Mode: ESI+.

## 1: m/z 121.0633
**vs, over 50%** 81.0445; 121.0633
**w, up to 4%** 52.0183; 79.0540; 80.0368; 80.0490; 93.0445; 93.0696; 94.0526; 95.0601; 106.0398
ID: Unassigned. Observed at 566 s.

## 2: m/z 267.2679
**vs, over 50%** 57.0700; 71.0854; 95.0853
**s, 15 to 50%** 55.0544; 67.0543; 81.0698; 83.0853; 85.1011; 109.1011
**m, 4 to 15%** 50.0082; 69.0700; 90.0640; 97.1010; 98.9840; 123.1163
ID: Ion formula C18H35O+; adduct and structure open. Class: Fatty Acyls. (p = 1.00). Observed at 567 s.
Peaks:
  55.0544 C4H7+
  57.0700 C4H9+
  67.0543 C5H7+
  69.0700 C5H9+
  71.0854 C5H11+
  81.0698 C6H9+
  83.0853 C6H11+
  85.1011 C6H13+
  95.0853 C7H11+
  97.1010 C7H13+
  109.1011 C8H13+
  123.1163 C9H15+

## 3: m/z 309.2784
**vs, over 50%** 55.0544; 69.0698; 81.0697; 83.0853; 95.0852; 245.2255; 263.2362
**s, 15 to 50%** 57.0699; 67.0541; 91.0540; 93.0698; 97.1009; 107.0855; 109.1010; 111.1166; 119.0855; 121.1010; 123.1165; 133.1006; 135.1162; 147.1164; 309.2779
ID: Likely formula C20H36O2 ([M+H]+, ion C20H37O2+). Class: Fatty Acyls. (p = 0.70). Observed at 571 s.
Peaks:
  55.0544 C4H7+
  57.0699 C4H9+
  67.0541 C5H7+
  69.0698 C5H9+
  81.0697 C6H9+
  83.0853 C6H11+
  91.0540 C7H7+
  93.0698 C7H9+
  95.0852 C7H11+
  97.1009 C7H13+
  107.0855 C8H11+
  109.1010 C8H13+
  111.1166 C8H15+
  119.0855 C9H11+
  121.1010 C9H13+
  123.1165 C9H15+
  133.1006 C10H13+
  135.1162 C10H15+
  147.1164 C11H15+
  245.2255 C18H29+
  263.2362 C18H31O+
  309.2779 C20H37O2+ (precursor)

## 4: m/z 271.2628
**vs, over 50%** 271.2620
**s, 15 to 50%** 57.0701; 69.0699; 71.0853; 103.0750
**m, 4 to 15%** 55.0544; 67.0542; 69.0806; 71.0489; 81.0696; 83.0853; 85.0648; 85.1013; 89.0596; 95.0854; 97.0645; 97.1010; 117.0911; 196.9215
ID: Ion formula C17H35O2+; adduct and structure open. Class: Fatty Acyls. (p = 1.00). Observed at 579 s.
Peaks:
  55.0544 C4H7+
  57.0701 C4H9+
  67.0542 C5H7+
  69.0699 C5H9+
  71.0489 C4H7O+
  71.0853 C5H11+
  81.0696 C6H9+
  83.0853 C6H11+
  85.0648 C5H9O+
  85.1013 C6H13+
  95.0854 C7H11+
  97.0645 C6H9O+
  97.1010 C7H13+
  103.0750 C5H11O2+
  117.0911 C6H13O2+
  271.2620 C17H35O2+ (precursor)

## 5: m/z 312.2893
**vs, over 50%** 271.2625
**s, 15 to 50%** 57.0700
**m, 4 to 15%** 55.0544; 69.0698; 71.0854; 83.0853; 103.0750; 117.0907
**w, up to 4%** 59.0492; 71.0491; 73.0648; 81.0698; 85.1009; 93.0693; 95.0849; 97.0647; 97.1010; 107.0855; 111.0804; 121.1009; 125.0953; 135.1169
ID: Ion formula probably C19H38NO2+. (p = 0.75). Observed at 580 s.
Peaks:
  55.0544 C4H7+
  57.0700 C4H9+
  69.0698 C5H9+
  71.0854 C5H11+
  83.0853 C6H11+
  103.0750 C5H11O2+
  117.0907 C6H13O2+
  271.2625 C17H35O2+

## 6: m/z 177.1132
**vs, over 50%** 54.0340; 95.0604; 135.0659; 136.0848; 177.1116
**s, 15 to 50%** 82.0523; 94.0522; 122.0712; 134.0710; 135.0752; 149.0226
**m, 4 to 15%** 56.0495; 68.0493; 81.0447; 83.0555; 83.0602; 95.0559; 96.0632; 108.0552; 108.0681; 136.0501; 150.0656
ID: Ion formula C9H13N4+; adduct and structure open. (p = 0.91). Observed at 581 s.
Peaks:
  54.0340 C3H4N+
  56.0495 C3H6N+
  68.0493 C4H6N+
  81.0447 C4H5N2+
  83.0602 C4H7N2+
  94.0522 C5H6N2+•
  95.0604 C5H7N2+
  108.0552 C5H6N3+
  108.0681 C6H8N2+•
  122.0712 C6H8N3+
  134.0710 C7H8N3+
  135.0659 C6H7N4+
  177.1116 C9H13N4+ (precursor)

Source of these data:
Organism: Mus musculus
Mass spectrometer: Q Exactive
Study: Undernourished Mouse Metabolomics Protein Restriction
